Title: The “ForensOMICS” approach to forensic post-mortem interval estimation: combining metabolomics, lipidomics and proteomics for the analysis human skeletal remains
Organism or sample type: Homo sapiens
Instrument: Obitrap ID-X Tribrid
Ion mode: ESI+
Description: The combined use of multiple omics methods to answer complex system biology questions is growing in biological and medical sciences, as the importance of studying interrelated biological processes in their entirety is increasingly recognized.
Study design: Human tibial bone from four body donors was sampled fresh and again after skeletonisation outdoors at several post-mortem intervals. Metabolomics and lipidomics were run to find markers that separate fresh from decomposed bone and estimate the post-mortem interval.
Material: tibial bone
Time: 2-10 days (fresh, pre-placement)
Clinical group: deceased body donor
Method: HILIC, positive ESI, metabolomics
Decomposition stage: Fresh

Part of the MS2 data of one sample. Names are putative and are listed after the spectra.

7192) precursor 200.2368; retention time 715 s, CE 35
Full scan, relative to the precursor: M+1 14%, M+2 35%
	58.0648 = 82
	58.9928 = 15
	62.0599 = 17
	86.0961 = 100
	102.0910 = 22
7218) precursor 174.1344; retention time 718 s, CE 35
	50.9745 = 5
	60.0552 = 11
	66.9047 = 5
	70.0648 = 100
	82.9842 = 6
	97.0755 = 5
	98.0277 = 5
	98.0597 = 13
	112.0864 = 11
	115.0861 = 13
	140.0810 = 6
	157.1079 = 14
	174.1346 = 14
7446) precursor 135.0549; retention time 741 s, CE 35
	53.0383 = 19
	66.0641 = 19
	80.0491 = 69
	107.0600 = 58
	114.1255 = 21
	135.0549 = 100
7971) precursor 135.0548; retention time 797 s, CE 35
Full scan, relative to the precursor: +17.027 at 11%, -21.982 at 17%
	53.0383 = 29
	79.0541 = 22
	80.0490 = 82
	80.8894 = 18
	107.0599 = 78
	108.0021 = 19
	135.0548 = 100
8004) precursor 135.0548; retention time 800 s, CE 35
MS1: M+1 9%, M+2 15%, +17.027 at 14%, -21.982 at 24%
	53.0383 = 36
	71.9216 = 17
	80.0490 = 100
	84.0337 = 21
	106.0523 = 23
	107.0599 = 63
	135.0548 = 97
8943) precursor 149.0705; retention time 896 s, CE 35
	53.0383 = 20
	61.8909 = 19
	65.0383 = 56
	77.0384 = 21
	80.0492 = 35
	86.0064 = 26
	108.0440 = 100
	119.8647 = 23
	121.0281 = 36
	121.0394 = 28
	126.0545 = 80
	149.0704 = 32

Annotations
7192 (200.2368): The ion is C13H30N+. Likely class: Organonitrogen compounds.
Ranked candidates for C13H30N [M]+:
- triethyl(heptyl)azanium, CCCCCCC[N+](CC)(CC)CC, p=12%
- diethyl-methyl-octylazanium, CCCCCCCC[N+](C)(CC)CC, p=9%
- not listed, p=79%
Peak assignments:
- 58.0648 C3H8N+
- 86.0961 C5H12N+
7218 (174.1344): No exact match. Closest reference: Arginine, N=C(N)NCCCC(N)C(=O)O ([M+H]+ 175.1190), shifted by -0.9840 (+HN -O). Ion C6H16N5O+, neutral C6H15N5O. The formula is firmer than the structure.
Peak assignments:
- 70.0648 C4H8N+
- 97.0755 C5H9N2+
- 112.0864 C5H10N3+
- 115.0861 C5H11N2O+
- 157.1079 C6H13N4O+
- 174.1346 C6H16N5O+ (precursor)
7446 (135.0549): The ion is C7H7N2O+.
Ranked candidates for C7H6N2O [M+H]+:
- 1,2-dihydropyrrolo[2,3-c]pyridin-3-one, O=C1CNc2cnccc21, p=10%
- 5H-pyrazolo[1,5-a]pyridin-4-one, O=C1CC=Cn2nccc21, p=7%
- pyrrolo[1,2-b]pyrazole-1-carbaldehyde, O=Cn1ccc2cccn21, p=4%
- not listed, p=79%
Peak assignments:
- 53.0383 C4H5+
- 80.0491 C5H6N+
- 107.0600 C6H7N2+
- 135.0549 C7H7N2O+ (precursor)
7971 (135.0548): The ion is C7H7N2O+.
Peak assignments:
- 53.0383 C4H5+
- 79.0541 C6H7+
- 80.0490 C5H6N+
- 107.0599 C6H7N2+
- 135.0548 C7H7N2O+ (precursor)
8004 (135.0548): The ion is C7H7N2O+.
Peak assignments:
- 53.0383 C4H5+
- 80.0490 C5H6N+
- 106.0523 C6H6N2+•
- 107.0599 C6H7N2+
- 135.0548 C7H7N2O+ (precursor)
8943 (149.0705): The ion is C8H9N2O+.
Peak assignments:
- 53.0383 C4H5+
- 65.0383 C5H5+
- 77.0384 C6H5+
- 80.0492 C5H6N+
- 108.0440 C6H6NO+
- 121.0394 C6H5N2O+
- 149.0704 C8H9N2O+ (precursor)
